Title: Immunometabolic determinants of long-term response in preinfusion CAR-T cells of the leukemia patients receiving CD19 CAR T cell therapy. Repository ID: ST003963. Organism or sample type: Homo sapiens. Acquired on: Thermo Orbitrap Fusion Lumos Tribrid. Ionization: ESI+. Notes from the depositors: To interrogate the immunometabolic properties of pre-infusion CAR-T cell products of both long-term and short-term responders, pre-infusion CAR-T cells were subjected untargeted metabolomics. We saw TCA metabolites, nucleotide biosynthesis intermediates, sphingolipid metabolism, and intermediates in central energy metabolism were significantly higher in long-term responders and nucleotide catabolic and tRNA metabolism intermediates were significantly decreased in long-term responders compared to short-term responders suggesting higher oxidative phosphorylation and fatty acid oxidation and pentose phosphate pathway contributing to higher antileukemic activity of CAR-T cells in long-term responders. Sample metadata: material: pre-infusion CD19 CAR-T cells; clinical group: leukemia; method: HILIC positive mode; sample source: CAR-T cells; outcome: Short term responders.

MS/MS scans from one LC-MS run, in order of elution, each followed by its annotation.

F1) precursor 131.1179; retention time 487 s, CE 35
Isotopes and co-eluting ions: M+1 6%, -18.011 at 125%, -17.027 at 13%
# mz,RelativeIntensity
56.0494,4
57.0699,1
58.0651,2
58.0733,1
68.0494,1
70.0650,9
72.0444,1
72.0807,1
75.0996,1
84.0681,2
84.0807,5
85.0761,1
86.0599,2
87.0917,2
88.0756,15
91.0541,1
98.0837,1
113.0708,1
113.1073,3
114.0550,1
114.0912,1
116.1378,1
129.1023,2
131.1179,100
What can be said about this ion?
Fragments: 88.0756 C4H10NO+, 70.0650 C4H8N+. C6H14N2O, [M+H]+: 1-Piperazineethanol or an isomer (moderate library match). OCCN1CCNCC1

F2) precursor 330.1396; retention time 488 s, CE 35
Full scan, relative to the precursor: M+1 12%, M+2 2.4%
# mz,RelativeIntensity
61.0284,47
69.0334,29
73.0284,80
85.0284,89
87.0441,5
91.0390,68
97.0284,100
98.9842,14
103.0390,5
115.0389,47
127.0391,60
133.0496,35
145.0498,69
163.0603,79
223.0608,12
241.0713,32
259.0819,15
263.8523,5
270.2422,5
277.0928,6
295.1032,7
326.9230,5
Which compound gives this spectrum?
The ion is C11H24NO10+. Likely class: Organooxygen compounds.

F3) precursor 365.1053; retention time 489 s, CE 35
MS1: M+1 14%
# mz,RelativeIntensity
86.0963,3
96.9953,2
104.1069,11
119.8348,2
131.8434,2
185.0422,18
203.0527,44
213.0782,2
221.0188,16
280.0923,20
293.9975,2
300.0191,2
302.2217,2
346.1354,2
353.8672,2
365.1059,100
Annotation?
Fragment formulas: 203.0527 C6H12NaO6+, 185.0422 C6H10NaO5+. The ion is C12H22NaO11+.

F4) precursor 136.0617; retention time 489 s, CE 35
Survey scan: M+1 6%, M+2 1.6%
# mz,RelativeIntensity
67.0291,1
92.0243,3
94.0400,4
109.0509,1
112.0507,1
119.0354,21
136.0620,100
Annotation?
The precursor loses H3N (ammonia) to 119.0354. [M+H]+, C5H5N5, Nc1ncnc2[nH]cnc12, Adenine [level 2]. (Organoheterocyclic compounds > Imidazopyrimidines)

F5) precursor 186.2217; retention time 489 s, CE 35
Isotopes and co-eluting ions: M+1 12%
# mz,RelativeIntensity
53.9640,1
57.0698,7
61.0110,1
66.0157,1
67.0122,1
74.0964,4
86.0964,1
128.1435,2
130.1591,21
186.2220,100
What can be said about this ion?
The ion is C12H28N+. Likely class: Organonitrogen compounds.

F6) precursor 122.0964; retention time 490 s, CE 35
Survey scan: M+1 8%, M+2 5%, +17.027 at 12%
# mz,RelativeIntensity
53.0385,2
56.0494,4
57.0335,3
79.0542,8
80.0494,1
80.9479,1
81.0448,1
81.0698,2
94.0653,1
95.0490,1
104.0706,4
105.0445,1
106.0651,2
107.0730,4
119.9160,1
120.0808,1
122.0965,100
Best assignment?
Fragments: 106.0651 C7H8N+, 81.0698 C6H9+, 79.0542 C6H7+, 56.0494 C3H6N+. Likely formula C8H11N ([M+H]+, ion C8H12N+). Likely class: Pyridines and derivatives.
Structure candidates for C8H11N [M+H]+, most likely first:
2,4,6-Trimethylpyridine, Cc1cc(C)nc(C)c1, p=0.40
2,3,6-trimethylpyridine, Cc1ccc(C)c(C)n1, p=0.06
other, p=0.54

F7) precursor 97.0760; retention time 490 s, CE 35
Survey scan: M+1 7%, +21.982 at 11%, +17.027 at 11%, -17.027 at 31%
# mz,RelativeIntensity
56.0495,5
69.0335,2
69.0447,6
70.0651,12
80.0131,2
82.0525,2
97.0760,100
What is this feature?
Assigned ions: 70.0651 C4H8N+, 69.0447 C3H5N2+, 56.0495 C3H6N+. The ion is C5H9N2+.

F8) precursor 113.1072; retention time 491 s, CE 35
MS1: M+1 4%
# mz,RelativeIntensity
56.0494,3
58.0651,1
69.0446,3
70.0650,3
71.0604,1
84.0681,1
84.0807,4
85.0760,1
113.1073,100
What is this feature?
Main product ions: 84.0807 C5H10N+, 70.0650 C4H8N+, 56.0494 C3H6N+. C6H12N2, [M+H]+: 1,4-Diazabicyclo[2.2.2]octane or an isomer (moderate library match). C1CN2CCN1CC2. Compound class: Organoheterocyclic compounds / Diazinanes.

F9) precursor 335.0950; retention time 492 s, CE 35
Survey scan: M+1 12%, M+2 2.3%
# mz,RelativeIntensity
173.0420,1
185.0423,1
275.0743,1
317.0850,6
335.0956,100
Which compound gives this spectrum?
Peaks explained: 317.0850 C11H18NaO9+, 185.0423 C6H10NaO5+, 173.0420 C5H10NaO5+. Likely formula C11H20O10 ([M+Na]+, ion C11H20NaO10+).
Structure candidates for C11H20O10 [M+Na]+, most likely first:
Gaxilose, O=CC(O)C(O)C(CO)OC1OC(CO)C(O)C(O)C1O, p=0.26
Galactose-beta-1,4-xylose, OCC1OC(OC2COC(O)C(O)C2O)C(O)C(O)C1O, p=0.10
O=CC(O)C(O)C(O)COC1OC(CO)C(O)C(O)C1O, p=0.06
2-O-b-Galactopyranosyl-xylose, OCC1OC(OC2C(O)OCC(O)C2O)C(O)C(O)C1O, p=0.05
beta-Gal-(1->3)-Ara, OCC1OC(OC2C(O)COC(O)C2O)C(O)C(O)C1O, p=0.05
other, p=0.48

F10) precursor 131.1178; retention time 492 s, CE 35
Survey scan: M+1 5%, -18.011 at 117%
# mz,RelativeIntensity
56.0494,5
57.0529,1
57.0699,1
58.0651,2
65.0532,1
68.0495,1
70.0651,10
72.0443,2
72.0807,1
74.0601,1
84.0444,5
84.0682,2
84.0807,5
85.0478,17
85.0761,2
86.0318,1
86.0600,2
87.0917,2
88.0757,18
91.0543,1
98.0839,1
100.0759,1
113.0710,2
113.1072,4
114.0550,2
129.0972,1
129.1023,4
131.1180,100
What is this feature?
Peaks explained: 88.0757 C4H10NO+, 70.0651 C4H8N+. The ion is C6H15N2O+. Likely class: Diazinanes. Possibly formed in the source.

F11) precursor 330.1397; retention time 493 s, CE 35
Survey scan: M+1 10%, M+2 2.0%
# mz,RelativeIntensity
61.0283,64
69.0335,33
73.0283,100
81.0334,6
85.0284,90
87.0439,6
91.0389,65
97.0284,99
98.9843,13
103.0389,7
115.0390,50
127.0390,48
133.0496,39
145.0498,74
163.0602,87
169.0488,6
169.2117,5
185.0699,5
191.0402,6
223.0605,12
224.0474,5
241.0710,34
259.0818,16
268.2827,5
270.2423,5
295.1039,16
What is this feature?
Peaks explained: 163.0602 C6H11O5+, 145.0498 C6H9O4+, 97.0284 C5H5O2+, 91.0389 C3H7O3+, 85.0284 C4H5O2+, 73.0283 C3H5O2+. The ion is C11H24NO10+. Likely class: Organooxygen compounds.

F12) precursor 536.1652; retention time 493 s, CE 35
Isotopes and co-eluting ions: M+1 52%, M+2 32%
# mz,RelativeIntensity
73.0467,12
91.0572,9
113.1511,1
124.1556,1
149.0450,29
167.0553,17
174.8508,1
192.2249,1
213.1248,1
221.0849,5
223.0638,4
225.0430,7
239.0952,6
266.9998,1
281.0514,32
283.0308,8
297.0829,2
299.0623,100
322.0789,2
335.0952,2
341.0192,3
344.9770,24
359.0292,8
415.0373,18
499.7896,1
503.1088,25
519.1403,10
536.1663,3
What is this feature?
No annotation.
